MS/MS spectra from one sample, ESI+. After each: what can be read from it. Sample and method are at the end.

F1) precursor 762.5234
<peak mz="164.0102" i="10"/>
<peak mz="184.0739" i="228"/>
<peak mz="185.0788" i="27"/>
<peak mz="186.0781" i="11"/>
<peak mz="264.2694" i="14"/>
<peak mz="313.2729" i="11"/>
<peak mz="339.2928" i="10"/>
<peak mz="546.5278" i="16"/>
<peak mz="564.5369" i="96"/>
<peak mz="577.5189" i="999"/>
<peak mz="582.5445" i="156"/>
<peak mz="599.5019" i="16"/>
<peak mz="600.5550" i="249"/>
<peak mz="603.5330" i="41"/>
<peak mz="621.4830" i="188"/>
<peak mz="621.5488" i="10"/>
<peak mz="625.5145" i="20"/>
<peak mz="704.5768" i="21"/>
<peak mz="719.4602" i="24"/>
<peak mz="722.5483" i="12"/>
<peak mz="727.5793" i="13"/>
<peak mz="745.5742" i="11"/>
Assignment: Level 3: PS 34:1 | C40H76NO10P | [M+H]+. tR 6.0 min.
Peak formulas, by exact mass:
564.5369: C36H70NO3+
577.5189: C37H69O4+
582.5445: C36H72NO4+
600.5550: C36H74NO5+
603.5330: C39H71O4+
621.4830: C34H70O7P+

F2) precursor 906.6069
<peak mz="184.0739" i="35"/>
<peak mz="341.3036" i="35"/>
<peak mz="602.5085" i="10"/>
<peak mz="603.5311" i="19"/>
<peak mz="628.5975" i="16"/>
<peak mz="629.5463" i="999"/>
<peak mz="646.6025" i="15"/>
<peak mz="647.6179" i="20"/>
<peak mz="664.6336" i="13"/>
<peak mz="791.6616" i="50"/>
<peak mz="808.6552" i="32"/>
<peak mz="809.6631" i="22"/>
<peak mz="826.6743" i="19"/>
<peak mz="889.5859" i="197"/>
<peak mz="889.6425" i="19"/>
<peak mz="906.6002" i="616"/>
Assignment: [M+NH4]+ of PI 38:3, C47H85O13P (rule-based lipid annotation). tR 6.0 min.
Peak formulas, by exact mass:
889.5859: C47H86O13P+
906.6002: C47H89NO13P+ precursor

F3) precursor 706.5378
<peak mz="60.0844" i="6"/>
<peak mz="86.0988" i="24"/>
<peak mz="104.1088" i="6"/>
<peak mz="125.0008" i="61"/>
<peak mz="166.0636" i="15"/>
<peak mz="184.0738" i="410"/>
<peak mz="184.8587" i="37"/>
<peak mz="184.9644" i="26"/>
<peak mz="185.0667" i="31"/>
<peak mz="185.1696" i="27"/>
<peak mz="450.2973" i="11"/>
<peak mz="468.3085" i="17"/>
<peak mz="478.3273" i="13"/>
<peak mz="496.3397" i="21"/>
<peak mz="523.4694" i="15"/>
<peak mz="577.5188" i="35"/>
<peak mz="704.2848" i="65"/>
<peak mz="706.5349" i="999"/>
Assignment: PC 30:0, C38H76NO8P, [M+H]+; phosphatidylcholine by its class-specific fragments. tR 6.0 min.
Peak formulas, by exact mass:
125.0008: C2H6O4P+
184.0738: C5H15NO4P+
468.3085: C22H47NO7P+
496.3397: C24H51NO7P+
577.5188: C37H69O4+
706.5349: C38H77NO8P+ precursor

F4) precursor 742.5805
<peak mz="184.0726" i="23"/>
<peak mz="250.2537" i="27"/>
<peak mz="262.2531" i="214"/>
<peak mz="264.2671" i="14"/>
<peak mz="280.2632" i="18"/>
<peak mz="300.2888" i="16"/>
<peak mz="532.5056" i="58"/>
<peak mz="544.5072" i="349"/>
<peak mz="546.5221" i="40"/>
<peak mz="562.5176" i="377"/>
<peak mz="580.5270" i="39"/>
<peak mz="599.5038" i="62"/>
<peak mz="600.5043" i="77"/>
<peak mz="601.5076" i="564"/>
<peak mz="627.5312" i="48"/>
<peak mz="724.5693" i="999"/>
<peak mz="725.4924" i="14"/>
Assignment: C42H80NO9+; most likely C42H79NO9 as [M+H]+. No structure assigned. Likely class: Sphingolipids. tR 6.1 min.
Peak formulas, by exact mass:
262.2531: C18H32N+
532.5056: C35H66NO2+
544.5072: C36H66NO2+
546.5221: C36H68NO2+
562.5176: C36H68NO3+
599.5038: C39H67O4+
601.5076: C35H69O7+
627.5312: C41H71O4+
724.5693: C42H78NO8+

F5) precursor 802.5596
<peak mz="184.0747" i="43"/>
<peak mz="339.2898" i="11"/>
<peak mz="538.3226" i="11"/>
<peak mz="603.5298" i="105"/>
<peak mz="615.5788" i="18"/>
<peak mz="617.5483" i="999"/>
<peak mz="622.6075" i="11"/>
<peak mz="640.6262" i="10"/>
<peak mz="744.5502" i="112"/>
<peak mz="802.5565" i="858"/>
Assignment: Level 3: PS 37:2 | C43H80NO10P | [M+H]+. tR 6.1 min.
Peak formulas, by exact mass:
744.5502: C41H79NO8P+
802.5565: C43H81NO10P+ precursor

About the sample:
Sample metadata: run type: pooled QC
Title: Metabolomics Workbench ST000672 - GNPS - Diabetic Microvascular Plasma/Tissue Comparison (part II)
